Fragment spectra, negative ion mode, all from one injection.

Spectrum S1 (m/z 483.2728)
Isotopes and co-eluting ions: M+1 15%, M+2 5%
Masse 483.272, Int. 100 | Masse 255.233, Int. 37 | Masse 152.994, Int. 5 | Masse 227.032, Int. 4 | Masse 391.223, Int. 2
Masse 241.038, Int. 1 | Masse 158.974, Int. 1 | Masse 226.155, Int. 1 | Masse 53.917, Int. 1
LPG 16:0, C22H45O9P, [M-H]-; lysophosphatidylglycerol by its class-specific fragments. Elutes at 2.8 min. Collision energy 21.5.
Peaks:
m/z 483.272 precursor
m/z 255.233 C16H31O2-
m/z 227.032 C6H12O7P-

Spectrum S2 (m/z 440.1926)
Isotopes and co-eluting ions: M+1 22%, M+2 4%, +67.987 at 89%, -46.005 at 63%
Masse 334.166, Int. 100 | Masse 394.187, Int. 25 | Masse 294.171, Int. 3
Composition C21H30NO9-; not identified further. Elutes at 1.7 min. Collision energy 21.5.
Peaks:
m/z 394.187 C20H28NO7- (CH2O2 lost)
m/z 334.166 C18H24NO5-

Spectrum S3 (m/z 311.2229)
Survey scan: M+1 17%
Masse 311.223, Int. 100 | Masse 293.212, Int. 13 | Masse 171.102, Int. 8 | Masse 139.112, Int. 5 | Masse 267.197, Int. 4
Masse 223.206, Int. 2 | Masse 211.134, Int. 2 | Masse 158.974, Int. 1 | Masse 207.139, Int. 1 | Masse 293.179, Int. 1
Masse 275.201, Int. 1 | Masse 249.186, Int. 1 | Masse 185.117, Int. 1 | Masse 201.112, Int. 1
Composition C18H31O4-; not identified further. Class: Fatty Acyls. Elutes at 1.2 min. Collision energy 21.5.
Peaks:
m/z 311.223 precursor
m/z 293.212 C18H29O3- (H2O lost)
m/z 275.201 C18H27O2- (2 H2O lost)
m/z 267.197 C16H27O3- (C2H4O lost)
m/z 249.186 C16H25O2- (C2H6O2 lost)
m/z 223.206 C15H27O- (C3H4O3 lost)
m/z 211.134 C12H19O3-
m/z 207.139 C13H19O2-
m/z 171.102 C9H15O3-

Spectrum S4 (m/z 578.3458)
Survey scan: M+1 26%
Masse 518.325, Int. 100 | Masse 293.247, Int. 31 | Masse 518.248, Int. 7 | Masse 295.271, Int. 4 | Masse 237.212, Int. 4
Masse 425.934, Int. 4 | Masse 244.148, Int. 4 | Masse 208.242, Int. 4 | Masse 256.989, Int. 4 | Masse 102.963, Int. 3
LPC 19:2, C27H52NO7P, [M+HCOO]-; lysophosphatidylcholine by its class-specific fragments. The chain is known only by its carbons and double bonds. Elutes at 2.9 min. Collision energy 21.5.
Peaks:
m/z 518.325 C26H49NO7P- (C2H4O2 lost)

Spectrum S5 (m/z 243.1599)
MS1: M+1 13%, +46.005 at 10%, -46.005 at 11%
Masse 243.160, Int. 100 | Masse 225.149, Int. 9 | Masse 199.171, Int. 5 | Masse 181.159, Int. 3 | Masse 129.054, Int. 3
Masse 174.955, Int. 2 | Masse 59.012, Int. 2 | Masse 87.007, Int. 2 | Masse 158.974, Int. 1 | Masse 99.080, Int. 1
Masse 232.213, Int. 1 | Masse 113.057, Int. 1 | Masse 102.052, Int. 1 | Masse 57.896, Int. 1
Composition C13H23O4-; not identified further. Class: Fatty Acyls. Elutes at 1.2 min. Collision energy 21.5.
Peaks:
m/z 243.160 precursor
m/z 225.149 C13H21O3- (H2O lost)
m/z 199.171 C12H23O2- (CO2 lost)
m/z 181.159 C12H21O- (CH2O3 lost)

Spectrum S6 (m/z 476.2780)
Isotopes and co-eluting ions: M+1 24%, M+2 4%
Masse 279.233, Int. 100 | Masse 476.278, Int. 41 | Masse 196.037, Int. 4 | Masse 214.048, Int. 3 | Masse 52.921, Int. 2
C23H43NO7P-; most likely C23H44NO7P as [M-H]-. No structure assigned. Class: Glycerophospholipids. Elutes at 2.4 min. Collision energy 21.5.
Peaks:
m/z 476.278 precursor
m/z 279.233 C18H31O2-

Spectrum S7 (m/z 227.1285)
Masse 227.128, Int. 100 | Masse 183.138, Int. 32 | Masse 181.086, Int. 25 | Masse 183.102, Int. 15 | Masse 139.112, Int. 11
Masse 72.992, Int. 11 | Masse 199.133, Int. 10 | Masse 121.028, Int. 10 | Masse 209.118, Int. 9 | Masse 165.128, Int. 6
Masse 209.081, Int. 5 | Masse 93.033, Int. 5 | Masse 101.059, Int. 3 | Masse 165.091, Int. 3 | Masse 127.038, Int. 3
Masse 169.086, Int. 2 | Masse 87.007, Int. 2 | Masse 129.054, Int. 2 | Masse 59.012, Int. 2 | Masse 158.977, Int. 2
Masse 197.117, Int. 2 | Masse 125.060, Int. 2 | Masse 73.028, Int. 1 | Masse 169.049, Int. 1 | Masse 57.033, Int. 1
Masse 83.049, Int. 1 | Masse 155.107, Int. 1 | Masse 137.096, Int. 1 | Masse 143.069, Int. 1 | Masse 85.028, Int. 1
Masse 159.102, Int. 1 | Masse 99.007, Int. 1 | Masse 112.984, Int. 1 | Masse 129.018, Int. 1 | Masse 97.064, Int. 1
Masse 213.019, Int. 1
C12H19O4-; most likely C12H20O4 as [M-H]-. No structure assigned. Elutes at 1.1 min. Collision energy 21.5.
Peaks:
m/z 227.128 precursor
m/z 209.118 C12H17O3- (H2O lost)
m/z 199.133 C11H19O3- (CO lost)
m/z 197.117 C11H17O3- (CH2O lost)
m/z 183.138 C11H19O2- (CO2 lost)
m/z 183.102 C10H15O3- (C2H4O lost)
m/z 181.086 C10H13O3- (C2H6O lost)
m/z 165.128 C11H17O- (CH2O3 lost)
m/z 165.091 C10H13O2- (C2H6O2 lost)
m/z 155.107 C9H15O2- (C3H4O2 lost)
m/z 125.060 C7H9O2-

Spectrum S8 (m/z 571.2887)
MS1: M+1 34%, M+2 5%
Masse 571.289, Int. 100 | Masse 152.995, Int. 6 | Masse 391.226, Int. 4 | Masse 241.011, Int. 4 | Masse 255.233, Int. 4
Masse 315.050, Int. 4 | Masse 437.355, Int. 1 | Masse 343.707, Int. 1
Lipid: LPI 16:0 (C25H49O12P, [M-H]-). Elutes at 2.4 min. Collision energy 21.5.
Peaks:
m/z 571.289 precursor
m/z 391.226 C19H36O6P-
m/z 315.050 C9H16O10P-
m/z 255.233 C16H31O2-
m/z 241.011 C6H10O8P-

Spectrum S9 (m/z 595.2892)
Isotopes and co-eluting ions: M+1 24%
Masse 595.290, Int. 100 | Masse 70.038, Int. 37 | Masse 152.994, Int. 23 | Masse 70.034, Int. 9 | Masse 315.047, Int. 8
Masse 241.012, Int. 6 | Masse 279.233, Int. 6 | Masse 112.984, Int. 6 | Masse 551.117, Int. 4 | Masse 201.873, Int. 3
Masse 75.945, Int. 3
[M-H]- of LPI 18:2, C27H49O12P (rule-based lipid annotation). Elutes at 1.9 min. Collision energy 21.5.
Peaks:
m/z 595.290 precursor
m/z 279.233 C18H31O2-
m/z 241.012 C6H10O8P-

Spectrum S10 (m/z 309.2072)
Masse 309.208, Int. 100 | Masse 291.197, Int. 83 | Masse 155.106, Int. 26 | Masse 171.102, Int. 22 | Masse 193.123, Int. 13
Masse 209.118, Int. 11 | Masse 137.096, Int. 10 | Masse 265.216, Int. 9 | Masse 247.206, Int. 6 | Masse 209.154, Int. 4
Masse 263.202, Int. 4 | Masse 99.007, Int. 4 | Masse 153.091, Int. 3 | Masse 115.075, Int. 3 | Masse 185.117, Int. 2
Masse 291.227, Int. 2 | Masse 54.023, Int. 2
Composition C18H29O4-; not identified further. Elutes at 1.5 min. Collision energy 21.5.
Peaks:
m/z 309.208 precursor
m/z 291.197 C18H27O3- (H2O lost)
m/z 265.216 C17H29O2- (CO2 lost)
m/z 263.202 C17H27O2- (CH2O2 lost)
m/z 247.206 C17H27O- (CH2O3 lost)
m/z 209.154 C13H21O2-
m/z 209.118 C12H17O3-
m/z 193.123 C12H17O2-
m/z 171.102 C9H15O3-

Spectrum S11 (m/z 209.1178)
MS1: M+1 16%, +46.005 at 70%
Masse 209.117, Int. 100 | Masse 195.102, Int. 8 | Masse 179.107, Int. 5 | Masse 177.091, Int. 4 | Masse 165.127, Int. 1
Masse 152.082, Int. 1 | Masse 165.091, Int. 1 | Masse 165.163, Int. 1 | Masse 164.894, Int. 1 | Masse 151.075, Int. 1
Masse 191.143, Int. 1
Composition C12H17O3-; not identified further. Possibly formed in the source. Elutes at 1.1 min. Collision energy 21.5.
Peaks:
m/z 209.117 precursor
m/z 195.102 C11H15O3- (CH2 lost)
m/z 177.091 C11H13O2- (CH4O lost)
m/z 165.091 C10H13O2- (C2H4O lost)

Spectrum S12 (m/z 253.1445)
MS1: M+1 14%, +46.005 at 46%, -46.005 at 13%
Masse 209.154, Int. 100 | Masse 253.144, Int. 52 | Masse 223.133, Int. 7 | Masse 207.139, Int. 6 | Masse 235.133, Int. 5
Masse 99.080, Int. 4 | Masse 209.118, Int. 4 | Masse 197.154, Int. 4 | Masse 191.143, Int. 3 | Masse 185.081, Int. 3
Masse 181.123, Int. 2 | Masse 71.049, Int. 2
Composition C14H21O4-; not identified further. Elutes at 1.1 min. Collision energy 21.5.
Peaks:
m/z 253.144 precursor
m/z 235.133 C14H19O3- (H2O lost)
m/z 223.133 C13H19O3- (CH2O lost)
m/z 209.154 C13H21O2- (CO2 lost)
m/z 207.139 C13H19O2- (CH2O2 lost)

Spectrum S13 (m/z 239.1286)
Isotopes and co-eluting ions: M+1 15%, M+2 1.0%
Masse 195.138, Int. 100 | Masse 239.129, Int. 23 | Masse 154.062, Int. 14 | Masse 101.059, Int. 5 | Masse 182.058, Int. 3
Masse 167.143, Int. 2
C13H19O4-; most likely C13H20O4 as [M-H]-. No structure assigned. Elutes at 1.2 min. Collision energy 21.5.
Structure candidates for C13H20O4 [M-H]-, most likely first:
CC(C)CC(=O)C1=C(O)C(CC(C)C)OC1=O, p=0.07
CC(C)(C)C(=O)C1(O)OC(=O)C=C1C(C)(C)C (in silico), p=0.07
not listed, p=0.86
Peaks:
m/z 239.129 precursor
m/z 195.138 C12H19O2- (CO2 lost)

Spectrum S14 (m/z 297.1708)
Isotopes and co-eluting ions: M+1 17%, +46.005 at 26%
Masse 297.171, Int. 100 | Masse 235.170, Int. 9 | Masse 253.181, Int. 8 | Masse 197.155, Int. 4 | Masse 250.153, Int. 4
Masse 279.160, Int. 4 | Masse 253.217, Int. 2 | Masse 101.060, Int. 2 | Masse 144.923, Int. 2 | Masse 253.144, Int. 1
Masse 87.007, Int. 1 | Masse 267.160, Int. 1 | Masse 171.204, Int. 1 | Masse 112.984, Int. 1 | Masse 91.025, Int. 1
C16H25O5-; most likely C16H26O5 as [M-H]-. No structure assigned. Elutes at 1.1 min. Collision energy 21.5.
Peaks:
m/z 297.171 precursor
m/z 279.160 C16H23O4- (H2O lost)
m/z 267.160 C15H23O4- (CH2O lost)
m/z 253.181 C15H25O3- (CO2 lost)
m/z 253.144 C14H21O4- (C2H4O lost)
m/z 235.170 C15H23O2- (CH2O3 lost)
m/z 197.155 C12H21O2-

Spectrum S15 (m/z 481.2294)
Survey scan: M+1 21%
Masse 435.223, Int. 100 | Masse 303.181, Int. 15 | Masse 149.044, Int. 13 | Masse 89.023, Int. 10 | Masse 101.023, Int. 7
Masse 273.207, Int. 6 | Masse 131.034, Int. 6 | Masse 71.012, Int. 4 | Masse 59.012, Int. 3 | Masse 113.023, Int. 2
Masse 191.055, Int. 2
Composition C21H37O12-; not identified further. Class: Fatty Acyls. Elutes at 1.0 min. Collision energy 21.5.
Peaks:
m/z 435.223 C20H35O10- (CH2O2 lost)
m/z 303.181 C15H27O6-
m/z 273.207 C15H29O4-

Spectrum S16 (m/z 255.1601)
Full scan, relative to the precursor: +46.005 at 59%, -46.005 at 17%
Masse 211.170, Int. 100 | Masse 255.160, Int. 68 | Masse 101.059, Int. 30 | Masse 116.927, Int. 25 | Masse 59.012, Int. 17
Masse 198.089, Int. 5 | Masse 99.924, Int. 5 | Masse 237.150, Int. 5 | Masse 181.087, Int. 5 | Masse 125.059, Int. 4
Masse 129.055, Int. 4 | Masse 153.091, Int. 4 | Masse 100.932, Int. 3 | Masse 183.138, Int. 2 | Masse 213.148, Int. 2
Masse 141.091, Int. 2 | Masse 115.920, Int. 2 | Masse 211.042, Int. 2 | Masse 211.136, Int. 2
Composition C14H23O4-; not identified further. Elutes at 1.3 min. Collision energy 21.5.
Peaks:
m/z 255.160 precursor
m/z 237.150 C14H21O3- (H2O lost)
m/z 211.170 C13H23O2- (CO2 lost)
m/z 181.087 C10H13O3- (C4H10O lost)

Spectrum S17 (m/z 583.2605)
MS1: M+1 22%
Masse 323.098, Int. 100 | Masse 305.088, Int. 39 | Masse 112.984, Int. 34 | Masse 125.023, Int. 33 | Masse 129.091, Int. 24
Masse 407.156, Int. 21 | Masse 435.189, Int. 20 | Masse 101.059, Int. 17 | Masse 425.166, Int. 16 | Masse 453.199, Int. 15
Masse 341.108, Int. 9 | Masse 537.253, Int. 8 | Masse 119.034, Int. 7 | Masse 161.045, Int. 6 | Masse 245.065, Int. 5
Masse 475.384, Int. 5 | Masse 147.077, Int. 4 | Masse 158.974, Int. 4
Composition C25H43O15-; not identified further. Elutes at 1.1 min. Collision energy 21.5.
Peaks:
m/z 453.199 C19H33O12-
m/z 425.166 C17H29O12-
m/z 407.156 C17H27O11-
m/z 323.098 C12H19O10-
m/z 305.088 C12H17O9-
m/z 161.045 C6H9O5-

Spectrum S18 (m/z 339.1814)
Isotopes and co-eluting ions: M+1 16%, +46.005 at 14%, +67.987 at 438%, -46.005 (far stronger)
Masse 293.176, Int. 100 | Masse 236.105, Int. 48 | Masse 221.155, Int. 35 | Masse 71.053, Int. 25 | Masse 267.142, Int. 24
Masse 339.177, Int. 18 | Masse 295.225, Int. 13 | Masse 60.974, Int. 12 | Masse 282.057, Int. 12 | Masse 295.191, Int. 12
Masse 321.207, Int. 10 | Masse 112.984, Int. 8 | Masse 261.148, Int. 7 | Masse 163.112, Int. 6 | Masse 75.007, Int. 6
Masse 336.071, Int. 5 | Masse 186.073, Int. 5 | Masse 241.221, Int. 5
Composition C18H27O6-; not identified further. Elutes at 1.1 min. Collision energy 21.5.
Peaks:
m/z 295.191 C17H27O4- (CO2 lost)
m/z 293.176 C17H25O4- (CH2O2 lost)
m/z 236.105 C13H16O4-•
m/z 221.155 C14H21O2-

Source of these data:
Source: Solanum lycopersicum
Instrument: Thermo Q Exactive Plus Orbitrap
Strain: Moneymaker
Material: roots
Method: C30 reversed phase, negative mode
Extract: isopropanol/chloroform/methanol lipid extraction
Treatment: control (no waterlogging)
Sample: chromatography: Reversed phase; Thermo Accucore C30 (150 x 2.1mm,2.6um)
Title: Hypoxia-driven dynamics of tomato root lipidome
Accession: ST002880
